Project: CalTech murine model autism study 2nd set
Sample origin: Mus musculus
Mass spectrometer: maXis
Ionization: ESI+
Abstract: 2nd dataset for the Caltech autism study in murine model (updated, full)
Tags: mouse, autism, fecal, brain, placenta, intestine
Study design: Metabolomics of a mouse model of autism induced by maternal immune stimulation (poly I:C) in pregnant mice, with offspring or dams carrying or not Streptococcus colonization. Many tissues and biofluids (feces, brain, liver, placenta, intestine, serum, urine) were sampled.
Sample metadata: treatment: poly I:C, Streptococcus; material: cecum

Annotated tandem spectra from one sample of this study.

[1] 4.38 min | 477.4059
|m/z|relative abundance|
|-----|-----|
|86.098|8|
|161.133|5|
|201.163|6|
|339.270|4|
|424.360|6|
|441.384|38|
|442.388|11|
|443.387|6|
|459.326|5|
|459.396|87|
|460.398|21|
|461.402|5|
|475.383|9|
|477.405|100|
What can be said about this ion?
Likely formula C29H52N2O3 ([M+H]+, ion C29H53N2O3+).
Ranked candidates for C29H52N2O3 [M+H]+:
CC(CCC(=O)NCCCCCN)C1CCC2C3CCC4CC(O)CCC4(C)C3CC(O)C12C (in silico) (0.11)
none of these (0.89)
Peak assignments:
86.098: C5H12N+
161.133: C12H17+
201.163: C15H21+
424.360: C29H46NO+ (loss of 2 H2O + NH3)
441.384: C29H49N2O+ (loss of 2 H2O)
459.396: C29H51N2O2+ (loss of H2O)
477.405: C29H53N2O3+ precursor

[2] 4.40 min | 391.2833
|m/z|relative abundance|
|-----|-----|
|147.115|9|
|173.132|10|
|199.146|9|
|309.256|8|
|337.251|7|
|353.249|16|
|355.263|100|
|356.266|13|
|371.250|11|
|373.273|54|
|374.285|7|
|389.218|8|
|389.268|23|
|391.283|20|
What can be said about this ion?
Composition C24H39O4+; not identified further.
Peak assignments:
173.132: C13H17+
337.251: C24H33O+ (loss of 3 H2O)
355.263: C24H35O2+ (loss of 2 H2O)
373.273: C24H37O3+ (loss of H2O)
391.283: C24H39O4+ precursor

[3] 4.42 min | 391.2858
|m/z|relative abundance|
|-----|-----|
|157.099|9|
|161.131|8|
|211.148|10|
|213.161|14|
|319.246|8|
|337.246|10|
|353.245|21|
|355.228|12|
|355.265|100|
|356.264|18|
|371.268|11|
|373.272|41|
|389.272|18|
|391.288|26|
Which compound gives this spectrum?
Composition C24H39O4+; not identified further.
Peak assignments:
211.148: C16H19+ (loss of C8H20O4)
355.265: C24H35O2+ (loss of 2 H2O)
373.272: C24H37O3+ (loss of H2O)
391.288: C24H39O4+ precursor

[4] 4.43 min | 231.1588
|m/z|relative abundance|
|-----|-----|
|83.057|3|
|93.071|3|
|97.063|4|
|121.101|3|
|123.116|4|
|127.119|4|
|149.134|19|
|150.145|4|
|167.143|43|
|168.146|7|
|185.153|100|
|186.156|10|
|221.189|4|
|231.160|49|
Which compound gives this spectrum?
Likely formula C12H22O4 ([M+H]+, ion C12H23O4+).
Peak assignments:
149.134: C11H17+ (loss of CH6O4)
167.143: C11H19O+ (loss of CH2O2 + H2O)
185.153: C11H21O2+ (loss of CH2O2)
231.160: C12H23O4+ precursor

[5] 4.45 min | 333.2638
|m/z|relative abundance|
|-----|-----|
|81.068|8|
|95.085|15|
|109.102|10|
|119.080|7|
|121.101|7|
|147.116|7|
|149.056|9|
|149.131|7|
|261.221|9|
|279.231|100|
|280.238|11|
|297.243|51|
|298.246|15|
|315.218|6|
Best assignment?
Likely formula C18H36O5 ([M+H]+, ion C18H37O5+).
Peak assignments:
95.085: C7H11+
109.102: C8H13+
121.101: C9H13+
147.116: C11H15+ (loss of C7H22O5)
261.221: C18H29O+ (loss of H8O4)
279.231: C18H31O2+ (loss of 3 H2O)
297.243: C18H33O3+ (loss of 2 H2O)

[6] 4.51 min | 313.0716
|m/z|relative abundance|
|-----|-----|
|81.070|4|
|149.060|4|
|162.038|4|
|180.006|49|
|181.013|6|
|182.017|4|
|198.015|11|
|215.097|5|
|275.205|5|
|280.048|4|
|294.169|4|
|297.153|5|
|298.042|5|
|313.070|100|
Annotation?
Composition C17H13O6+; not identified further.
Ranked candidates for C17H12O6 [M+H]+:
Betavulgarin, COc1c2c(cc3occ(-c4ccccc4O)c(=O)c13)OCO2 (0.24)
Irisone A, COc1ccccc1-c1coc2cc3c(c(O)c2c1=O)OCO3 (0.13)
COc1c2c(cc3c(=O)c(-c4ccc(O)cc4)coc13)OCO2 (0.10)
COc1ccc(-c2coc3cc(C(=O)O)cc(O)c3c2=O)cc1 (0.10)
none of these (0.43)
Peak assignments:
149.060: C9H9O2+ (loss of C8H4O4)
181.013: C8H5O5+ (loss of C9H8O)
198.015: C8H6O6+•
313.070: C17H13O6+ precursor

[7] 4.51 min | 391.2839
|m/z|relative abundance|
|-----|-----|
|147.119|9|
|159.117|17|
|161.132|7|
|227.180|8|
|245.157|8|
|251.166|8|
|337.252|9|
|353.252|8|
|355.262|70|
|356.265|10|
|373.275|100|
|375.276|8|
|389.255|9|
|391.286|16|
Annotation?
Composition C24H39O4+; not identified further. Likely class: Steroids and steroid derivatives.
Peak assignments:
159.117: C12H15+
161.132: C12H17+
227.180: C17H23+ (loss of C7H16O4)
251.166: C15H23O3+ (loss of C9H16O)
337.252: C24H33O+ (loss of 3 H2O)
355.262: C24H35O2+ (loss of 2 H2O)
373.275: C24H37O3+ (loss of H2O)
391.286: C24H39O4+ precursor

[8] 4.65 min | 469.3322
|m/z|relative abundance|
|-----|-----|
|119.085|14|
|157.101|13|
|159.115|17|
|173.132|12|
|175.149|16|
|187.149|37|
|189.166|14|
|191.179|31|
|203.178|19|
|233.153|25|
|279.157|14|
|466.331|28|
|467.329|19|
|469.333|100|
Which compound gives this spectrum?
Composition C30H45O4+; not identified further.
Peak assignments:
119.085: C9H11+
157.101: C12H13+
173.132: C13H17+
175.149: C13H19+
187.149: C14H19+
191.179: C14H23+
203.178: C15H23+
233.153: C15H21O2+

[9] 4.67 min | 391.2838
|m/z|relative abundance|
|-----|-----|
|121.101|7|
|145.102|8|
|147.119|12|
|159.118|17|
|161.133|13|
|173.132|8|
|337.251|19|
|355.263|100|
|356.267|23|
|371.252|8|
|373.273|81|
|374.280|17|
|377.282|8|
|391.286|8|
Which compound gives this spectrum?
Composition C24H39O4+; not identified further.
Peak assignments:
121.101: C9H13+
145.102: C11H13+
159.118: C12H15+
161.133: C12H17+
173.132: C13H17+
337.251: C24H33O+ (loss of 3 H2O)
355.263: C24H35O2+ (loss of 2 H2O)
373.273: C24H37O3+ (loss of H2O)
374.280: C24H38O3+•
391.286: C24H39O4+ precursor

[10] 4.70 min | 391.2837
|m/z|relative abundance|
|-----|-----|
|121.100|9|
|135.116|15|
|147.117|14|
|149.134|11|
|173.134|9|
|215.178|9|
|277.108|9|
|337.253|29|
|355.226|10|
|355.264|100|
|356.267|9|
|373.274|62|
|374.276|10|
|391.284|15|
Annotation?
Composition C24H39O4+; not identified further.
Peak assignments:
135.116: C10H15+
147.117: C11H15+
149.134: C11H17+
173.134: C13H17+
337.253: C24H33O+ (loss of 3 H2O)
355.264: C24H35O2+ (loss of 2 H2O)
373.274: C24H37O3+ (loss of H2O)
391.284: C24H39O4+ precursor

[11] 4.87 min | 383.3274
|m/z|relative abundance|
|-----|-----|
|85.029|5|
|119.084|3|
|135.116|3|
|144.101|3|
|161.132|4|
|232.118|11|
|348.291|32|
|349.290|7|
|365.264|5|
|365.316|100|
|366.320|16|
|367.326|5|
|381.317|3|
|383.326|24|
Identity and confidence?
Likely formula C22H42N2O3 ([M+H]+, ion C22H43N2O3+).
Peak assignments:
85.029: C4H5O2+
348.291: C22H38NO2+ (loss of H2O + NH3)
365.316: C22H41N2O2+ (loss of H2O)
383.326: C22H43N2O3+ precursor

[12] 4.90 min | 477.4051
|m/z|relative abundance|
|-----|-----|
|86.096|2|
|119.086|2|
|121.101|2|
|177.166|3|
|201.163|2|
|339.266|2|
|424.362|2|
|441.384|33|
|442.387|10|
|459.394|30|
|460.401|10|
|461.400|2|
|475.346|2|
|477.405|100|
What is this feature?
Likely formula C29H52N2O3 ([M+H]+, ion C29H53N2O3+). Likely class: Steroids and steroid derivatives.
Ranked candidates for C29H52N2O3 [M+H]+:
CC(CCC(=O)NCCCCCN)C1CCC2C3CCC4CC(O)CCC4(C)C3CC(O)C12C (in silico) (0.11)
none of these (0.89)
Peak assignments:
86.096: C5H12N+
119.086: C9H11+
121.101: C9H13+
201.163: C15H21+
339.266: C19H35N2O3+ (loss of C10H18)
441.384: C29H49N2O+ (loss of 2 H2O)
459.394: C29H51N2O2+ (loss of H2O)
460.401: C29H52N2O2+•
477.405: C29H53N2O3+ precursor

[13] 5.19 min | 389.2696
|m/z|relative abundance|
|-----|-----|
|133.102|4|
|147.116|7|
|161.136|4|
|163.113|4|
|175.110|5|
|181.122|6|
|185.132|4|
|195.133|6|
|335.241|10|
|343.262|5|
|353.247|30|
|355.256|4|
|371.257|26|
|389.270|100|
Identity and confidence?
Composition C24H37O4+; not identified further.
Ranked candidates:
3,12-Diketocholanic acid, CC(CCC(=O)O)C1CCC2C3CCC4CC(=O)CCC4(C)C3CC(=O)C12C as [M+H]+ (0.07)
3beta,7alpha,12alpha-Trihydroxychol-5-en-24-oic Acid, CC(CCC(=O)O)C1CCC2C3C(O)C=C4CC(O)CCC4(C)C3CC(O)C12C as [M+H-H2O]+ (0.04)
CC(CCC(=O)O)C1CCC2C3C(O)C(O)C4CC(O)CCC4(C)C3CC(O)C12C as [M+H-2H2O]+ (0.03)
none of these (0.86)
Peak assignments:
133.102: C10H13+
163.113: C11H15O+
181.122: C11H17O2+
185.132: C14H17+
343.262: C23H35O2+ (loss of CH2O2)
353.247: C24H33O2+ (loss of 2 H2O)
371.257: C24H35O3+ (loss of H2O)
389.270: C24H37O4+ precursor

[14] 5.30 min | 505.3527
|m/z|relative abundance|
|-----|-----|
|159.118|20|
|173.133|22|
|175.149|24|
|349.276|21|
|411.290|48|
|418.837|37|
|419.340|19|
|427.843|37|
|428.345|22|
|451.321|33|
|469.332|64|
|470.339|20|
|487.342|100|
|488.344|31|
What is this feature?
Composition C30H49O6+; not identified further.
Peak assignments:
159.118: C12H15+
173.133: C13H17+
175.149: C13H19+
349.276: C22H37O3+ (loss of C8H12O3)
411.290: C27H39O3+ (loss of C3H10O3)
451.321: C30H43O3+ (loss of 3 H2O)
469.332: C30H45O4+ (loss of 2 H2O)
470.339: C30H46O4+•
487.342: C30H47O5+ (loss of H2O)

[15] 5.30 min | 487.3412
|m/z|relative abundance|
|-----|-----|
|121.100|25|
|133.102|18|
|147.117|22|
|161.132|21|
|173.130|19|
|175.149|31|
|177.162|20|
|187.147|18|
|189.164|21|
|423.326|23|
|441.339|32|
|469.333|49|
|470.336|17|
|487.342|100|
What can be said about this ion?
Likely formula C30H46O5 ([M+H]+, ion C30H47O5+).
Peak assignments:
121.100: C9H13+
133.102: C10H13+
147.117: C11H15+
161.132: C12H17+
175.149: C13H19+
187.147: C14H19+
189.164: C14H21+
423.326: C29H43O2+ (loss of CH2O2 + H2O)
441.339: C29H45O3+ (loss of CH2O2)
469.333: C30H45O4+ (loss of H2O)
487.342: C30H47O5+ precursor

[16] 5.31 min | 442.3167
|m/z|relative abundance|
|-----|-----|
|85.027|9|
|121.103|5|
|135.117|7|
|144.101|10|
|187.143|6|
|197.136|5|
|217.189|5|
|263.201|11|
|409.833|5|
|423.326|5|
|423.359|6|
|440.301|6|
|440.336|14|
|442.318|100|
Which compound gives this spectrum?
Level 3: CAR 17:2;O2 | C24H43NO6 | [M+H]+.
Peak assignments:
85.027: C4H5O2+
135.117: C10H15+
144.101: C7H14NO2+
263.201: C17H27O2+ (loss of C7H17NO4)
442.318: C24H44NO6+ precursor

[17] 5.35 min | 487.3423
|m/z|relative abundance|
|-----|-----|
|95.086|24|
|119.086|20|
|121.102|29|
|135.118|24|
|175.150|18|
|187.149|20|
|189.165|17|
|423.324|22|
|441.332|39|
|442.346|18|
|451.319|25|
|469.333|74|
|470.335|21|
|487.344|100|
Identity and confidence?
Composition C30H47O5+; not identified further. Possibly an in-source product of 14.
Peak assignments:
95.086: C7H11+
119.086: C9H11+
121.102: C9H13+
135.118: C10H15+
175.150: C13H19+
187.149: C14H19+
189.165: C14H21+
423.324: C29H43O2+ (loss of CH2O2 + H2O)
442.346: C29H46O3+•
451.319: C30H43O3+ (loss of 2 H2O)
469.333: C30H45O4+ (loss of H2O)
487.344: C30H47O5+ precursor

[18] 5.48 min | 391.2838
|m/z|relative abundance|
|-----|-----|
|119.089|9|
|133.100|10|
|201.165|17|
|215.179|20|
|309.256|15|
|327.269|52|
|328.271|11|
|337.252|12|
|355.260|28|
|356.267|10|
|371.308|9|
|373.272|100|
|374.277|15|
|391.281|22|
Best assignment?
Level 3: C24H38O4 | [M+H]+ | 12-Ketolithocholic acid or isomer | CC(CCC(=O)O)C1CCC2C3CCC4CC(O)CCC4(C)C3CC(=O)C12C.
Peak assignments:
133.100: C10H13+
201.165: C15H21+ (loss of C9H18O4)
215.179: C16H23+ (loss of C8H16O4)
309.256: C23H33+ (loss of CH6O4)
327.269: C23H35O+ (loss of CH2O2 + H2O)
337.252: C24H33O+ (loss of 3 H2O)
373.272: C24H37O3+ (loss of H2O)
391.281: C24H39O4+ precursor

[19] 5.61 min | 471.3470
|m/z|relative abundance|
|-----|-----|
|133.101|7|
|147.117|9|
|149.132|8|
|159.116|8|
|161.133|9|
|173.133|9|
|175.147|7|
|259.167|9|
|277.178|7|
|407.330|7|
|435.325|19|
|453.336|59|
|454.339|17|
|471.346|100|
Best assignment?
Composition C30H47O4+; not identified further.
Peak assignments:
133.101: C10H13+
147.117: C11H15+
149.132: C11H17+
159.116: C12H15+
161.133: C12H17+
173.133: C13H17+
175.147: C13H19+
407.330: C29H43O+ (loss of CH2O2 + H2O)
435.325: C30H43O2+ (loss of 2 H2O)
453.336: C30H45O3+ (loss of H2O)
471.346: C30H47O4+ precursor

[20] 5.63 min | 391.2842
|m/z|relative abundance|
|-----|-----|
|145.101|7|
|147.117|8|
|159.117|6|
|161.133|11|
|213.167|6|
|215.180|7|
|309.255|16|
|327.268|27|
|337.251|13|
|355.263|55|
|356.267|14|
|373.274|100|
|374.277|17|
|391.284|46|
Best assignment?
Level 3: C24H38O4 | [M+H]+ | 12-Ketolithocholic acid or isomer | CC(CCC(=O)O)C1CCC2C3CCC4CC(O)CCC4(C)C3CC(=O)C12C.
Peak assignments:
145.101: C11H13+
147.117: C11H15+
159.117: C12H15+
161.133: C12H17+
215.180: C16H23+ (loss of C8H16O4)
327.268: C23H35O+ (loss of CH2O2 + H2O)
337.251: C24H33O+ (loss of 3 H2O)
355.263: C24H35O2+ (loss of 2 H2O)
373.274: C24H37O3+ (loss of H2O)
391.284: C24H39O4+ precursor

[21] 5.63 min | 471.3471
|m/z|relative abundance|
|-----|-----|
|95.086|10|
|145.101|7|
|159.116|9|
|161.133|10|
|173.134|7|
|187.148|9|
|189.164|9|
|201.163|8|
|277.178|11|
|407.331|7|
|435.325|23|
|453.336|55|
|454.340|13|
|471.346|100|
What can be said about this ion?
Likely formula C30H46O4 ([M+H]+, ion C30H47O4+). Likely class: Prenol lipids.
Peak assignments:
95.086: C7H11+
145.101: C11H13+
159.116: C12H15+
161.133: C12H17+
173.134: C13H17+
187.148: C14H19+
189.164: C14H21+
201.163: C15H21+
407.331: C29H43O+ (loss of CH2O2 + H2O)
435.325: C30H43O2+ (loss of 2 H2O)
453.336: C30H45O3+ (loss of H2O)
471.346: C30H47O4+ precursor

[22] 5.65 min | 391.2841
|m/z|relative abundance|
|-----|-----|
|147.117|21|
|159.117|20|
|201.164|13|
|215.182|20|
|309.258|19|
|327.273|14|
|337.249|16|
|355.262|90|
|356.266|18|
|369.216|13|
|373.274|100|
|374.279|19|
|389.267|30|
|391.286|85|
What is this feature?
Composition C24H39O4+; not identified further.
Peak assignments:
147.117: C11H15+
159.117: C12H15+
201.164: C15H21+ (loss of C9H18O4)
309.258: C23H33+ (loss of CH6O4)
355.262: C24H35O2+ (loss of 2 H2O)
373.274: C24H37O3+ (loss of H2O)
391.286: C24H39O4+ precursor

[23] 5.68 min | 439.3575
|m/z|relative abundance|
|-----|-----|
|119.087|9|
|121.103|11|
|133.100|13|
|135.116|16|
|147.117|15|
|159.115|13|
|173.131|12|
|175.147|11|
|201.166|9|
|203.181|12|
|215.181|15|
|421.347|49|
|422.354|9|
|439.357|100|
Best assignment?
Composition C30H47O2+; not identified further.
Peak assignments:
119.087: C9H11+
147.117: C11H15+
175.147: C13H19+
203.181: C15H23+
215.181: C16H23+
421.347: C30H45O+ (loss of H2O)
422.354: C30H46O+•
439.357: C30H47O2+ precursor

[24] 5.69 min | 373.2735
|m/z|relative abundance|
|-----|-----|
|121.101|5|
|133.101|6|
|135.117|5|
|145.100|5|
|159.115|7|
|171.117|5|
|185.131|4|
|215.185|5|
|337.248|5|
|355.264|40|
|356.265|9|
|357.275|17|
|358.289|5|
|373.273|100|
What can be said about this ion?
Composition C24H37O3+; not identified further. Likely class: Steroids and steroid derivatives.
Peak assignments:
121.101: C9H13+
133.101: C10H13+
135.117: C10H15+
171.117: C13H15+
355.264: C24H35O2+ (loss of H2O)
373.273: C24H37O3+ precursor

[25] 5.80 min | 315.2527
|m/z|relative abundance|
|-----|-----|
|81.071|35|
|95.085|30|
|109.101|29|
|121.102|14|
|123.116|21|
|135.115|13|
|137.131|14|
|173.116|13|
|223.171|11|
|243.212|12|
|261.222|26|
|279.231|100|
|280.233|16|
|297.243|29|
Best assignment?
Composition C18H35O4+; not identified further.
Peak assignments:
81.071: C6H9+
95.085: C7H11+
109.101: C8H13+
121.102: C9H13+ (loss of C9H22O4)
173.116: C9H17O3+ (loss of C9H18O)
243.212: C18H27+ (loss of H8O4)
261.222: C18H29O+ (loss of 3 H2O)
279.231: C18H31O2+ (loss of 2 H2O)
297.243: C18H33O3+ (loss of H2O)

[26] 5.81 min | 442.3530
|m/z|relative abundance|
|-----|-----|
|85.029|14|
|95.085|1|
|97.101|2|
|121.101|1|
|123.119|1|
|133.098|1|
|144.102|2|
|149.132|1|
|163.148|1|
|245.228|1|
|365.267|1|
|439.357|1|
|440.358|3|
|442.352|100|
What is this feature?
Fragments are those of a acylcarnitine. Mass fits CAR 18:1;O, C25H47NO5, as [M+H]+. The places of the oxygens and of any double bond are not determined.
Peak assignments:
85.029: C4H5O2+
95.085: C7H11+
97.101: C7H13+
121.101: C9H13+
144.102: C7H14NO2+
149.132: C11H17+
163.148: C12H19+
365.267: C22H37O4+ (loss of C3H11NO)
442.352: C25H48NO5+ precursor

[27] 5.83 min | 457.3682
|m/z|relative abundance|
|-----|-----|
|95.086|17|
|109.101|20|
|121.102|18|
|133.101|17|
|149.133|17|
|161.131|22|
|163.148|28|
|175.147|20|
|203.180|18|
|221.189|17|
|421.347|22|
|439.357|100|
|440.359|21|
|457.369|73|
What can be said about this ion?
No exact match. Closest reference: Panaxadiol, CC1(C)CCCC(C)(C2CCC3(C)C2C(O)CC2C4(C)CCC(O)C(C)(C)C4CCC23C)O1 ([M+H-H2O]+ 443.3884), shifted by +13.9793 (+O -H2). That gives C30H49O3+. The scaffold is a hypothesis.
Peak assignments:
95.086: C7H11+
109.101: C8H13+
121.102: C9H13+
133.101: C10H13+
149.133: C11H17+
163.148: C12H19+
175.147: C13H19+
203.180: C15H23+
421.347: C30H45O+ (loss of 2 H2O)
439.357: C30H47O2+ (loss of H2O)
457.369: C30H49O3+ precursor

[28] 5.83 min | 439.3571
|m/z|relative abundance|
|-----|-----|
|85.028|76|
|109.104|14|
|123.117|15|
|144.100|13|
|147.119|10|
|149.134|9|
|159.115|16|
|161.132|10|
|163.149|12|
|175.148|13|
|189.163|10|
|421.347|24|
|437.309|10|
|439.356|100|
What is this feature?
Composition C30H47O2+; not identified further.
Peak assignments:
85.028: C4H5O2+
123.117: C9H15+
161.132: C12H17+
163.149: C12H19+
175.148: C13H19+
189.163: C14H21+
421.347: C30H45O+ (loss of H2O)
439.356: C30H47O2+ precursor

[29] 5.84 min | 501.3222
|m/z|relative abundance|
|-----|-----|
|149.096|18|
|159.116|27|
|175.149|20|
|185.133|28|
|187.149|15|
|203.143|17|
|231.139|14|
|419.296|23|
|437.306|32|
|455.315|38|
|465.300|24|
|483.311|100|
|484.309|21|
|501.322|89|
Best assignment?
Composition C30H45O6+; not identified further.
Peak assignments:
149.096: C10H13O+
159.116: C12H15+
175.149: C13H19+
185.133: C14H17+
187.149: C14H19+
203.143: C14H19O+
231.139: C15H19O2+
419.296: C29H39O2+ (loss of CH6O4)
437.306: C29H41O3+ (loss of CH2O2 + H2O)
455.315: C29H43O4+ (loss of CH2O2)
465.300: C30H41O4+ (loss of 2 H2O)
483.311: C30H43O5+ (loss of H2O)
501.322: C30H45O6+ precursor

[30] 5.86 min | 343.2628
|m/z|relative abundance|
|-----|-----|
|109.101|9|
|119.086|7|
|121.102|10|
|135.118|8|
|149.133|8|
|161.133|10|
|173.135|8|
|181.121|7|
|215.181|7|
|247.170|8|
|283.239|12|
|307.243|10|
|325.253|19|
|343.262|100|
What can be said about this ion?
Composition C23H35O2+; not identified further.
Peak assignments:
109.101: C8H13+
119.086: C9H11+
121.102: C9H13+
135.118: C10H15+
149.133: C11H17+ (loss of C12H18O2)
161.133: C12H17+ (loss of C11H18O2)
181.121: C11H17O2+ (loss of C12H18)
215.181: C16H23+ (loss of C7H12O2)
247.170: C16H23O2+ (loss of C7H12)
307.243: C23H31+ (loss of 2 H2O)
325.253: C23H33O+ (loss of H2O)
343.262: C23H35O2+ precursor

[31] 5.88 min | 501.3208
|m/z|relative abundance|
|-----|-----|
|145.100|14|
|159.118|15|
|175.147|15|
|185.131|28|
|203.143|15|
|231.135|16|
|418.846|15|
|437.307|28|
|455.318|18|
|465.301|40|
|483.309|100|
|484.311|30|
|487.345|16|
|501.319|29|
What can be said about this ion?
Composition C30H45O6+; not identified further.
Peak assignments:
159.118: C12H15+
175.147: C13H19+
185.131: C14H17+
203.143: C14H19O+
437.307: C29H41O3+ (loss of CH2O2 + H2O)
455.318: C29H43O4+ (loss of CH2O2)
465.301: C30H41O4+ (loss of 2 H2O)
483.309: C30H43O5+ (loss of H2O)
501.319: C30H45O6+ precursor

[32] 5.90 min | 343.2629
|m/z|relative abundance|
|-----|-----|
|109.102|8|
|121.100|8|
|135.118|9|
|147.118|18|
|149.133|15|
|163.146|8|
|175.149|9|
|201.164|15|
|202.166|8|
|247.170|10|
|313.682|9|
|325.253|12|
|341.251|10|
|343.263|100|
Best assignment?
Composition C23H35O2+; not identified further.
Peak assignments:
109.102: C8H13+
135.118: C10H15+
147.118: C11H15+ (loss of C12H20O2)
149.133: C11H17+ (loss of C12H18O2)
175.149: C13H19+ (loss of C10H16O2)
201.164: C15H21+ (loss of C8H14O2)
247.170: C16H23O2+ (loss of C7H12)
325.253: C23H33O+ (loss of H2O)
343.263: C23H35O2+ precursor

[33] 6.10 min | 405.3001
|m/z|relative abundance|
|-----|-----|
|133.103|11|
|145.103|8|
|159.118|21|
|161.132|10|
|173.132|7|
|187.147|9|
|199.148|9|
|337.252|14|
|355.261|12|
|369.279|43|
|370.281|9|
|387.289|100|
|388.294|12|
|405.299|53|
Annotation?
Likely formula C25H40O4 ([M+H]+, ion C25H41O4+).
Peak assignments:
159.118: C12H15+
161.132: C12H17+
173.132: C13H17+
187.147: C14H19+
199.148: C15H19+
337.252: C24H33O+ (loss of CH8O3)
369.279: C25H37O2+ (loss of 2 H2O)
387.289: C25H39O3+ (loss of H2O)
405.299: C25H41O4+ precursor
